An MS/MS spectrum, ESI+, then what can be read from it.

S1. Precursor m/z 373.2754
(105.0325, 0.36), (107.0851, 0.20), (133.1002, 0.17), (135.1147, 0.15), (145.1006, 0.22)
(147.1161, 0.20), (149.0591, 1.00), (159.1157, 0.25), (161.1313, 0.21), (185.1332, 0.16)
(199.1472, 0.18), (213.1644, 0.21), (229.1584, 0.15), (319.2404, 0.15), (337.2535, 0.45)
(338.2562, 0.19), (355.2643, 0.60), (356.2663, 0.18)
Fragment formulas: 355.2643 C24H35O2+, 337.2535 C24H33O+, 149.0591 C9H9O2+, 105.0325 C7H5O+. Ion formula C24H37O3+; adduct and structure open. Possibly formed in the source. RT = 5.7 min

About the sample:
Species: Homo sapiens
MS platform: maXis
Clinical group: pregnant
Material: rectal swab
Treatment: before probiotic supplement
Method: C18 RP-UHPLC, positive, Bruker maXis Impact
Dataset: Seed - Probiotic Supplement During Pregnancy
